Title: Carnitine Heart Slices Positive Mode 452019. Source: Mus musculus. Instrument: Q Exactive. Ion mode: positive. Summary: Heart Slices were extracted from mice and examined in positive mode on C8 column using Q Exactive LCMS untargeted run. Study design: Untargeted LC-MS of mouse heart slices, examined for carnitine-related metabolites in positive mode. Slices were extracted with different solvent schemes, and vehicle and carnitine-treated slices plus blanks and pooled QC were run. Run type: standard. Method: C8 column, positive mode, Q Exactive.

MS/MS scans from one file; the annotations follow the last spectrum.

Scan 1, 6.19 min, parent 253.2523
55.0550;328 = C4H7+
57.0706;360 = C4H9+
67.0549;435 = C5H7+
69.0704;493 = C5H9+
72.9377;470
81.0704;688 = C6H9+
83.0860;563 = C6H11+
84.9599;363
95.0859;1000 = C7H11+
97.1015;279 = C7H13+
109.1013;499 = C8H13+
113.9640;480
190.8725;244
208.8830;354
213.8887;308
228.9234;408
231.0311;229
231.8991;442
Scan 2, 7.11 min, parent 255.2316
55.0550;774 = C4H7+
55.9351;637
57.0706;914 = C4H9+
67.0548;684 = C5H7+
69.0705;991 = C5H9+
71.0861;453 = C5H11+
72.9377;384
81.0704;965 = C6H9+
83.0860;742 = C6H11+
84.9602;712
93.0703;347 = C7H9+
95.0859;1000 = C7H11+
97.1015;556 = C7H13+
109.1013;519 = C8H13+
183.9122;415
197.8907;326
213.9223;729
231.0311;843
Scan 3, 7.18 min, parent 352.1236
60.0451;152 = C2H6NO+
69.0705;93 = C5H9+
72.0815;104 = C4H10N+
84.9602;378
97.0290;95 = C5H5O2+
112.0393;135 = C5H6NO2+
121.0285;429 = C7H5O2+
123.0442;107 = C7H7O2+
150.0547;122 = C8H8NO2+
151.0389;250 = C8H7O3+
167.0339;400 = C8H7O4+
179.0337;314 = C9H7O4+
197.0456;142
208.8833;106
214.0708;137 = C9H12NO5+
274.0920;1000 = C11H16NO7+ (C2H6O3 lost)
316.1021;138 = C13H18NO8+ (2 H2O lost)
334.1122;292 = C13H20NO9+ (H2O lost)
Scan 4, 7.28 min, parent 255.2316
55.0550;810 = C4H7+
55.9351;608
57.0706;923 = C4H9+
67.0548;653 = C5H7+
69.0705;965 = C5H9+
71.0861;370 = C5H11+
72.9377;357
81.0704;944 = C6H9+
83.0860;800 = C6H11+
84.9601;778
93.0702;284 = C7H9+
95.0859;1000 = C7H11+
97.1015;504 = C7H13+
109.1015;593 = C8H13+
183.9121;492
213.0211;291
213.9223;768
231.0313;682
Scan 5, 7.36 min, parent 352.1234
60.0452;224 = C2H6NO+
67.0550;174 = C5H7+
81.0339;103 = C5H5O+
84.9601;292
109.1012;77
112.0393;177 = C5H6NO2+
121.0284;383 = C7H5O2+
123.0443;75 = C7H7O2+
151.0385;213 = C8H7O3+
167.0338;234 = C8H7O4+
179.0336;273 = C9H7O4+
197.0444;206
232.0818;72 = C9H14NO6+
256.0797;180
274.0917;1000 = C11H16NO7+ (C2H6O3 lost)
275.0933;73
316.1023;78 = C13H18NO8+ (2 H2O lost)
334.1124;262 = C13H20NO9+ (H2O lost)
Scan 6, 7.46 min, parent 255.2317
55.0550;607 = C4H7+
55.9351;508
57.0706;1000 = C4H9+
67.0549;555 = C5H7+
69.0705;839 = C5H9+
71.0861;352 = C5H11+
72.9377;314
81.0704;945 = C6H9+
83.0860;745 = C6H11+
84.9602;687
93.0702;307 = C7H9+
95.0859;927 = C7H11+
97.1016;484 = C7H13+
107.0858;260 = C8H11+
109.1015;492 = C8H13+
183.9119;389
213.9225;687
231.0313;608

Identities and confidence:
1 (253.2523): The ion is C17H33O+.
Structure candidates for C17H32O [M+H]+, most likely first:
- 0.16 heptadeca-8,10-dien-7-ol, CCCCCCC=CC=CC(O)CCCCCC
- 0.05 15-Methylhexadec-10-en-2-one, CC(=O)CCCCCCCC=CCCCC(C)C
- 0.79 something else
2 (255.2316): The ion is C16H31O2+.
3 (352.1236): The ion is C13H22NO10+. Likely class: Organooxygen compounds.
4 (255.2316): The ion is C16H31O2+.
5 (352.1234): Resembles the [M+H]+ spectrum of Aceneuramic acid (CC(=O)NC(C(O)CC(=O)C(=O)O)C(O)C(O)C(O)CO, m/z 310.1133); the precursor differs by +C2H2O. 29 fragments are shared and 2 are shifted. Formula C13H21NO10, [M+H]+. Treat the relationship as a lead only.
6 (255.2317): The ion is C16H31O2+.
